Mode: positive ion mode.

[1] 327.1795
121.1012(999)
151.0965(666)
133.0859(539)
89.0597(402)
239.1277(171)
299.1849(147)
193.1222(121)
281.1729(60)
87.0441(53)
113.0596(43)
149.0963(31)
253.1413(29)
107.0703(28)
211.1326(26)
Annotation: Best ion formula, uncertain: C17H27O6+. Retention time: 241 s.
Peak formulas, by exact mass: 299.1849: C16H27O5+ loss of CO | 239.1277: C13H19O4+ loss of C4H8O2 | 193.1222: C12H17O2+ | 151.0965: C6H15O4+ | 133.0859: C6H13O3+ | 121.1012: C9H13+ | 113.0596: C6H9O2+ | 89.0597: C4H9O2+ | 87.0441: C4H7O2+

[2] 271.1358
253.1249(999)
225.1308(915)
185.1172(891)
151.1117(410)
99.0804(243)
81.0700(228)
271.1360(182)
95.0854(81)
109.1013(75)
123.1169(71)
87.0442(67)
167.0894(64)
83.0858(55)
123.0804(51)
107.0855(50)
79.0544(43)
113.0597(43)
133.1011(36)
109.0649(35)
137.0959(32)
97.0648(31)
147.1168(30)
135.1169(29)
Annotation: Ion C14H23O3S+, likely [M+H]+ of C14H22O3S; structure open. Retention time: 242 s.
Peak formulas, by exact mass: 271.1360: C14H23O3S+ (precursor) | 253.1249: C14H21O2S+ loss of H2O | 225.1308: C13H21OS+ loss of CH2O2 | 185.1172: C10H17O3+ loss of C4H6S | 167.0894: C10H15S+ | 151.1117: C10H15O+ | 123.1169: C9H15+ | 123.0804: C8H11O+ | 113.0597: C6H9O2+ | 109.1013: C8H13+ | 107.0855: C8H11+ | 99.0804: C6H11O+ | 95.0854: C7H11+ | 87.0442: C4H7O2+ | 83.0858: C6H11+ | 81.0700: C6H9+ | 79.0544: C6H7+

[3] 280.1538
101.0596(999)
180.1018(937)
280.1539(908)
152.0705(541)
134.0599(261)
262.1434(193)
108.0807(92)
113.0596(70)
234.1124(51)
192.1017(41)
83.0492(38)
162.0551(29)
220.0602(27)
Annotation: Composition C15H22NO4+; not identified further. Likely class: Benzene and substituted derivatives. Retention time: 242 s.
Peak formulas, by exact mass: 280.1539: C15H22NO4+ (precursor) | 262.1434: C15H20NO3+ loss of H2O | 234.1124: C13H16NO3+ loss of C2H6O | 192.1017: C11H14NO2+ loss of C4H8O2 | 180.1018: C10H14NO2+ | 152.0705: C8H10NO2+ | 134.0599: C8H8NO+ | 113.0596: C6H9O2+ | 108.0807: C7H10N+ | 101.0596: C5H9O2+

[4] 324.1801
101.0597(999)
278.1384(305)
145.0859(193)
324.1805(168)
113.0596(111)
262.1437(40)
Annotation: Composition C17H26NO5+; not identified further. Retention time: 242 s.
Peak formulas, by exact mass: 324.1805: C17H26NO5+ (precursor) | 278.1384: C15H20NO4+ loss of C2H6O | 262.1437: C15H20NO3+ loss of C2H6O2 | 145.0859: C7H13O3+ | 113.0596: C6H9O2+ | 101.0597: C5H9O2+

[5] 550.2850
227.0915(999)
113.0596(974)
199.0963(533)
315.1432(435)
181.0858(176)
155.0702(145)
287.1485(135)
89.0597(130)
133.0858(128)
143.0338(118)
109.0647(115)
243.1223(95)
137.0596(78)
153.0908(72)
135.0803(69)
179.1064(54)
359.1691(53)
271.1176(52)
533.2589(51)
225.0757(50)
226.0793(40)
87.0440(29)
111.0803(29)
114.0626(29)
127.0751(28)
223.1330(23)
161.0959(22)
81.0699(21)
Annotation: Ion C25H44NO12+, likely [M+NH4]+ of C25H40O12; structure open. Retention time: 245 s.
Peak formulas, by exact mass: 533.2589: C25H41O12+ loss of NH3 | 359.1691: C17H27O8+ | 315.1432: C15H23O7+ | 287.1485: C14H23O6+ | 271.1176: C13H19O6+ | 243.1223: C12H19O5+ | 227.0915: C11H15O5+ | 225.0757: C11H13O5+ | 199.0963: C10H15O4+ | 181.0858: C10H13O3+ | 179.1064: C11H15O2+ | 155.0702: C8H11O3+ | 153.0908: C9H13O2+ | 143.0338: C6H7O4+ | 137.0596: C8H9O2+ | 135.0803: C9H11O+ | 133.0858: C6H13O3+ | 113.0596: C6H9O2+ | 109.0647: C7H9O+ | 89.0597: C4H9O2+

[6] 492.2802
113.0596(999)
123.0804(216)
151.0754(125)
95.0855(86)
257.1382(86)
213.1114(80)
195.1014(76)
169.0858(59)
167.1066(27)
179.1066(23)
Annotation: Formula C23H38O10 ([M+NH4]+), rings plus double bonds: 5. No structure assigned. Retention time: 247 s.
Peak formulas, by exact mass: 257.1382: C13H21O5+ | 213.1114: C11H17O4+ | 195.1014: C11H15O3+ | 169.0858: C9H13O3+ | 151.0754: C9H11O2+ | 123.0804: C8H11O+ | 113.0596: C6H9O2+ | 95.0855: C7H11+

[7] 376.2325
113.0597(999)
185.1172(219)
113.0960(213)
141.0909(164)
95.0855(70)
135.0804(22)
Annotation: Composition C18H34NO7+; not identified further. Likely class: Carboxylic acids and derivatives. Retention time: 248 s.
Peak formulas, by exact mass: 185.1172: C10H17O3+ | 141.0909: C8H13O2+ | 113.0960: C7H13O+ | 113.0597: C6H9O2+ | 95.0855: C7H11+

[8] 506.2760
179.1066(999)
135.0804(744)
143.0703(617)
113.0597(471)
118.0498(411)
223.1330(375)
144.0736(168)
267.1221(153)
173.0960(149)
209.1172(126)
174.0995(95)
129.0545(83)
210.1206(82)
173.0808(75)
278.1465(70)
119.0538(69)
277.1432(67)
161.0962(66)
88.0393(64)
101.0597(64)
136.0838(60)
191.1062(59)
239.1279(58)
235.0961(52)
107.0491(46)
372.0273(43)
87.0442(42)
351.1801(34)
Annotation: Composition C27H40NO8+; not identified further. Likely class: Benzene and substituted derivatives. Retention time: 249 s.
Peak formulas, by exact mass: 277.1432: C16H21O4+ | 267.1221: C14H19O5+ | 239.1279: C13H19O4+ | 235.0961: C13H15O4+ | 223.1330: C13H19O3+ | 209.1172: C12H17O3+ | 191.1062: C12H15O2+ | 179.1066: C11H15O2+ | 173.0960: C12H13O+ | 173.0808: C8H13O4+ | 161.0962: C11H13O+ | 143.0703: C7H11O3+ | 135.0804: C9H11O+ | 129.0545: C6H9O3+ | 113.0597: C6H9O2+ | 107.0491: C7H7O+ | 101.0597: C5H9O2+ | 87.0442: C4H7O2+

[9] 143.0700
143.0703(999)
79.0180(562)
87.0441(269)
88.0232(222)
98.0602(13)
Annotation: Composition C7H11O3+; not identified further. Retention time: 252 s.
Structure candidates for C7H10O3 [M+H]+, most likely first: Glycidyl methacrylate, C=C(C)C(=O)OCC1CO1: 0.15 | Diallyl carbonate, C=CCOC(=O)OCC=C: 0.04 | none of these: 0.81
Peak formulas, by exact mass: 143.0703: C7H11O3+ (precursor) | 87.0441: C4H7O2+ loss of C3H4O | 79.0180: C5H3O+ loss of C2H8O2

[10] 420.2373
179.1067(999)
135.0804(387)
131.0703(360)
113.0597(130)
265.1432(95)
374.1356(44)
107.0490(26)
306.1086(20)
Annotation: Ion C23H34NO6+, likely [M+NH4]+ of C23H30O6; structure open. Retention time: 253 s.
Peak formulas, by exact mass: 265.1432: C15H21O4+ | 179.1067: C11H15O2+ | 135.0804: C9H11O+ | 131.0703: C6H11O3+ | 113.0597: C6H9O2+

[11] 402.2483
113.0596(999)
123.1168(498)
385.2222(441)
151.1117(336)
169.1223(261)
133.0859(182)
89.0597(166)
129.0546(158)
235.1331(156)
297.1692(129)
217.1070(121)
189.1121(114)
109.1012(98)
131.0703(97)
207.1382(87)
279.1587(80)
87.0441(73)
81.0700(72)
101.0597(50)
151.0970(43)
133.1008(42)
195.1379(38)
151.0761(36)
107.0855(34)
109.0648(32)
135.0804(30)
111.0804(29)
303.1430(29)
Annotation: Ion C20H36NO7+, likely [M+NH4]+ of C20H32O7; structure open. Retention time: 253 s.
Peak formulas, by exact mass: 385.2222: C20H33O7+ loss of NH3 | 297.1692: C16H25O5+ | 217.1070: C10H17O5+ | 207.1382: C13H19O2+ | 189.1121: C9H17O4+ | 169.1223: C10H17O2+ | 151.1117: C10H15O+ | 151.0970: C6H15O4+ | 133.1008: C10H13+ | 133.0859: C6H13O3+ | 131.0703: C6H11O3+ | 129.0546: C6H9O3+ | 123.1168: C9H15+ | 113.0596: C6H9O2+ | 109.1012: C8H13+ | 101.0597: C5H9O2+ | 89.0597: C4H9O2+ | 87.0441: C4H7O2+ | 81.0700: C6H9+

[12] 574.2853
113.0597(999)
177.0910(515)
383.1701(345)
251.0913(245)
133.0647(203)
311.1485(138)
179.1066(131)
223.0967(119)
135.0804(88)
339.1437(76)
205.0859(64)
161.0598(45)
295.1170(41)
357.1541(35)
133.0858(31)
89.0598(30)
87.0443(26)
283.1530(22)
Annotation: Ion C27H44NO12+, likely [M+NH4]+ of C27H40O12; structure open. Likely class: Carboxylic acids and derivatives. Retention time: 259 s.
Peak formulas, by exact mass: 383.1701: C19H27O8+ | 339.1437: C17H23O7+ | 311.1485: C16H23O6+ | 295.1170: C15H19O6+ | 251.0913: C13H15O5+ | 223.0967: C12H15O4+ | 205.0859: C12H13O3+ | 179.1066: C11H15O2+ | 177.0910: C11H13O2+ | 161.0598: C10H9O2+ | 135.0804: C9H11O+ | 133.0647: C9H9O+ | 113.0597: C6H9O2+

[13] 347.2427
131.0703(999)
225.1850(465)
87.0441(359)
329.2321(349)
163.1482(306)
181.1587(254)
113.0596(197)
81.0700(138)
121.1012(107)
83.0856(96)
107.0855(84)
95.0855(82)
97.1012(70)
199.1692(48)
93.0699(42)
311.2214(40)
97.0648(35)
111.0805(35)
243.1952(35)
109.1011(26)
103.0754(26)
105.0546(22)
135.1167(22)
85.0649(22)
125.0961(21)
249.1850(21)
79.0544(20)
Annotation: Ion C18H35O6+, likely [M+H]+ of C18H34O6; structure open. Retention time: 259 s.
Peak formulas, by exact mass: 329.2321: C18H33O5+ loss of H2O | 311.2214: C18H31O4+ loss of 2 H2O | 225.1850: C14H25O2+ | 199.1692: C12H23O2+ | 181.1587: C12H21O+ | 163.1482: C12H19+ | 131.0703: C6H11O3+ | 121.1012: C9H13+ | 113.0596: C6H9O2+ | 107.0855: C8H11+ | 97.1012: C7H13+ | 95.0855: C7H11+ | 93.0699: C7H9+ | 87.0441: C4H7O2+ | 83.0856: C6H11+ | 81.0700: C6H9+

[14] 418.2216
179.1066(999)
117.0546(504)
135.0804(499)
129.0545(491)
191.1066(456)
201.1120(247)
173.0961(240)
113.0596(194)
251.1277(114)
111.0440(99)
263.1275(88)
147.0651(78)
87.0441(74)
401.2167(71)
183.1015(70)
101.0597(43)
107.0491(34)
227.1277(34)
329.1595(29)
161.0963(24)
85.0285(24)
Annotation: Ion C23H32NO6+, likely [M+NH4]+ of C23H28O6; structure open. Likely class: Benzene and substituted derivatives. Retention time: 259 s.
Peak formulas, by exact mass: 263.1275: C15H19O4+ | 251.1277: C14H19O4+ | 201.1120: C10H17O4+ | 191.1066: C12H15O2+ | 183.1015: C10H15O3+ | 179.1066: C11H15O2+ | 173.0961: C12H13O+ | 147.0651: C6H11O4+ | 135.0804: C9H11O+ | 129.0545: C6H9O3+ | 117.0546: C5H9O3+ | 113.0596: C6H9O2+ | 111.0440: C6H7O2+ | 101.0597: C5H9O2+ | 87.0441: C4H7O2+

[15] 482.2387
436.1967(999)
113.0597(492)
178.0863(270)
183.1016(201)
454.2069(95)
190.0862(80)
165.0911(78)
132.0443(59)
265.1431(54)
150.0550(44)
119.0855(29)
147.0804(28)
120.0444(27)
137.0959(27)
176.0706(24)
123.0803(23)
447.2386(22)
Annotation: Composition C24H36NO9+; not identified further. Likely class: Benzene and substituted derivatives. Retention time: 262 s.
Peak formulas, by exact mass: 454.2069: C22H32NO9+ loss of C2H4 | 436.1967: C22H30NO8+ loss of C2H6O | 265.1431: C15H21O4+ | 190.0862: C11H12NO2+ | 183.1016: C10H15O3+ | 178.0863: C10H12NO2+ | 165.0911: C10H13O2+ | 150.0550: C8H8NO2+ | 132.0443: C8H6NO+ | 113.0597: C6H9O2+

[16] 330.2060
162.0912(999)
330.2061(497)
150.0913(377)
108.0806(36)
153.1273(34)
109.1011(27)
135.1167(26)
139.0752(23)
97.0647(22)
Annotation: Composition C20H28NO3+; not identified further. Retention time: 263 s.
Peak formulas, by exact mass: 330.2061: C20H28NO3+ (precursor) | 162.0912: C10H12NO+ | 150.0913: C9H12NO+

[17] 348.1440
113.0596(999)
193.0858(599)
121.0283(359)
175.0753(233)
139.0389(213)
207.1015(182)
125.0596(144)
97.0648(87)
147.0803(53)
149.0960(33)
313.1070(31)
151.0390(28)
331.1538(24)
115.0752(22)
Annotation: Ion C18H22NO6+, likely [M+NH4]+ of C18H18O6; structure open. Likely class: Benzene and substituted derivatives. Retention time: 272 s.
Structure candidates for C18H18O6 [M+NH4]+, most likely first: 2-[4-(2-carboxyphenoxy)butoxy]benzoic acid, O=C(O)c1ccccc1OCCCCOc1ccccc1C(=O)O: 0.08 | 4-[4-(4-carboxyphenoxy)butoxy]benzoic acid, O=C(O)c1ccc(OCCCCOc2ccc(C(=O)O)cc2)cc1: 0.03 | none of these: 0.89
Peak formulas, by exact mass: 207.1015: C12H15O3+ | 193.0858: C11H13O3+ | 175.0753: C11H11O2+ | 147.0803: C10H11O+ | 139.0389: C7H7O3+ | 125.0596: C7H9O2+ | 121.0283: C7H5O2+ | 113.0596: C6H9O2+ | 97.0648: C6H9O+

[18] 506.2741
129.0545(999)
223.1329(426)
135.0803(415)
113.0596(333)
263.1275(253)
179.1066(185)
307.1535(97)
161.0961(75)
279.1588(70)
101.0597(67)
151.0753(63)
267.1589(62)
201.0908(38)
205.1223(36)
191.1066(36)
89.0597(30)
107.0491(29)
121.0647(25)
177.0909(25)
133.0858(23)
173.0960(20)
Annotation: Ion C27H40NO8+, likely [M+NH4]+ of C27H36O8; structure open. Retention time: 272 s.
Peak formulas, by exact mass: 307.1535: C17H23O5+ | 279.1588: C16H23O4+ | 267.1589: C15H23O4+ | 263.1275: C15H19O4+ | 223.1329: C13H19O3+ | 179.1066: C11H15O2+ | 161.0961: C11H13O+ | 151.0753: C9H11O2+ | 135.0803: C9H11O+ | 129.0545: C6H9O3+ | 113.0596: C6H9O2+ | 101.0597: C5H9O2+

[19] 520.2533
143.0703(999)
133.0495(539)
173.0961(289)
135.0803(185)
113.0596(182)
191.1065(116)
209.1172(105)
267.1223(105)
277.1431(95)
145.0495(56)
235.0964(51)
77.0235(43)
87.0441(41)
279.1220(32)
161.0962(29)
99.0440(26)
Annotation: Ion C27H38NO9+, likely [M+NH4]+ of C27H34O9; structure open. Retention time: 281 s.
Structure candidates for C27H34O9 [M+NH4]+, most likely first: C=C(C)C(=O)OCC(O)COc1ccc(C(C)(C)c2ccc(OCC(O)COC(=O)CO)cc2)cc1 (in silico): 0.13 | none of these: 0.87
Peak formulas, by exact mass: 277.1431: C16H21O4+ | 267.1223: C14H19O5+ | 235.0964: C13H15O4+ | 209.1172: C12H17O3+ | 191.1065: C12H15O2+ | 173.0961: C12H13O+ | 145.0495: C6H9O4+ | 143.0703: C7H11O3+ | 135.0803: C9H11O+ | 133.0495: C5H9O4+ | 113.0596: C6H9O2+ | 87.0441: C4H7O2+ | 77.0235: C2H5O3+

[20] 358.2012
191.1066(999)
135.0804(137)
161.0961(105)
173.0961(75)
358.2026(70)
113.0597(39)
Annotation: Composition C21H28NO4+; not identified further. Likely class: Benzene and substituted derivatives. Retention time: 283 s.
Peak formulas, by exact mass: 358.2026: C21H28NO4+ (precursor) | 191.1066: C12H15O2+ | 173.0961: C12H13O+ | 161.0961: C11H13O+ | 135.0804: C9H11O+

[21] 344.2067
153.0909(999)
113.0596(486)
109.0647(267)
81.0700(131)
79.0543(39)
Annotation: Composition C17H30NO6+; not identified further. Retention time: 284 s.
Peak formulas, by exact mass: 153.0909: C9H13O2+ | 113.0596: C6H9O2+ | 109.0647: C7H9O+ | 81.0700: C6H9+

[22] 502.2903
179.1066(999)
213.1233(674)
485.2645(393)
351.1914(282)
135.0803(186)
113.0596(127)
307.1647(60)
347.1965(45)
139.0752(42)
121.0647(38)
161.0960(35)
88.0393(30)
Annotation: Composition C27H40N3O6+; not identified further. Likely class: Benzene and substituted derivatives. Retention time: 287 s.
Peak formulas, by exact mass: 485.2645: C27H37N2O6+ loss of NH3 | 351.1914: C18H27N2O5+ | 347.1965: C19H27N2O4+ | 307.1647: C16H23N2O4+ | 213.1233: C10H17N2O3+ | 179.1066: C11H15O2+ | 139.0752: C8H11O2+ | 135.0803: C9H11O+ | 113.0596: C6H9O2+

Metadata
Organism or sample type: Homo sapiens
MS platform: Q Exactive
Material: tooth powder
Clinical group: no disease reported
Method: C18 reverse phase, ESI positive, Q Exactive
Extract: methanol-water (1:1)
Dataset: phase2 1000 teeth
Tags: Teeth, Stains
MassIVE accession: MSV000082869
